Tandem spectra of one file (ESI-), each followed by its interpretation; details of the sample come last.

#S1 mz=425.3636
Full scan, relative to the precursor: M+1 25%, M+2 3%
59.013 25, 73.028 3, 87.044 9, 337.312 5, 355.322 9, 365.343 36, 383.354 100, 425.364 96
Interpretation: Ion formula C26H49O4-; adduct and structure open. Likely class: Fatty Acyls. RT = 2.7 min

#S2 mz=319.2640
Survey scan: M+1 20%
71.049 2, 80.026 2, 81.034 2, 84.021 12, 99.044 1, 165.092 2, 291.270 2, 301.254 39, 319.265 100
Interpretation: Ion formula C21H35O2-; adduct and structure open. RT = 2.9 min

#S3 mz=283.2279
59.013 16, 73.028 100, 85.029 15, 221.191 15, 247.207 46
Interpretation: [M-H]- of Avocadyne (C17H32O3); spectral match. C#CCCCCCCCCCCCC(O)CC(O)CO Branching and double-bond position are not determined by this spectrum. Compound class: Lipids and lipid-like molecules > Fatty Acyls. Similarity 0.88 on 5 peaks. RT = 3.1 min

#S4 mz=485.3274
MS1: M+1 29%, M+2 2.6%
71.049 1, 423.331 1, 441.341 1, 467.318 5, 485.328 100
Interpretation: Likely formula C30H46O5 ([M-H]-, ion C30H45O5-). Likely class: Prenol lipids. RT = 3.1 min.
Candidates for C30H46O5 [M-H]-, with the chance of each: 2alpha,19alpha-Dihydroxy-3-oxo-urs-12-en-28-oic acid, CC1CCC2(C(=O)O)CCC3(C)C(=CCC4C5(C)CC(O)C(=O)C(C)(C)C5CCC43C)C2C1(C)O (0.44) | CC1CCC2(C(=O)O)CCC3(C)C(=CCC4C5(C)CCC(=O)C(C)(C)C5C(O)CC43C)C2C1(C)O (0.08) | CC1CCC2(C(=O)O)CCC3(C)C(=CCC4C5(C)C(O)CC(=O)C(C)(C)C5CCC43C)C2C1(C)O (0.05) | CC1CCC2(C(=O)O)CCC3(C)C(=CCC4C5(C)CC(C(=O)O)C(C)(C)C5CCC43C)C2C1(C)O (0.04) | not listed (0.39)

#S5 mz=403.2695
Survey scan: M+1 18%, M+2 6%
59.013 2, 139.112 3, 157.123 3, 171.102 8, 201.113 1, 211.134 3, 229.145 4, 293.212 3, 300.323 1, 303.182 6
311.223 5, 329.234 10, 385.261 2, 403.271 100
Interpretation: Ion formula C21H39O7-; adduct and structure open. Likely class: Fatty Acyls. RT = 3.2 min

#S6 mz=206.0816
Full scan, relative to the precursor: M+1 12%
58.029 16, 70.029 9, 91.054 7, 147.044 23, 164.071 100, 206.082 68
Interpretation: [M-H]- of N-acetylphenylalanine (C11H13NO3); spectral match. CC(=O)NC(Cc1ccccc1)C(=O)O. Class: Organic acids and derivatives > Carboxylic acids and derivatives. RT = 3.6 min

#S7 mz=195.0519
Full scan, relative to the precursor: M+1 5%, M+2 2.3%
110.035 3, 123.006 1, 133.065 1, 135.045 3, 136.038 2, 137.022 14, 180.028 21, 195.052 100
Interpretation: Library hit: 1,7-dimethyluric acid; C7H8N4O3; [M-H]-; Cn1c(=O)[nH]c2[nH]c(=O)n(C)c2c1=O. Compound class: Organoheterocyclic compounds > Imidazopyrimidines. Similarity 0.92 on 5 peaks. RT = 5.5 min

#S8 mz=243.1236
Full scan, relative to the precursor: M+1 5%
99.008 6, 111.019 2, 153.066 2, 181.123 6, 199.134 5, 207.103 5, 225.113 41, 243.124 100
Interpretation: 4-Oxododecanedioic acid, C12H20O5, [M-H]-, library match (level 2). SMILES O=C(O)CCCCCCCC(=O)CCC(=O)O. Class: Keto acids and derivatives. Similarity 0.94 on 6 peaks. RT = 7.1 min

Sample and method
Species: Homo sapiens
MS platform: Thermo Q Exactive HF hybrid Orbitrap
Material: feces
Clinical group: peanut allergic
Sample: allergic infant: Allergic 8 yrs; chromatography: HILIC; SeQuant ZIC-pHILIC (150 x 2.1 mm,5um)
Study: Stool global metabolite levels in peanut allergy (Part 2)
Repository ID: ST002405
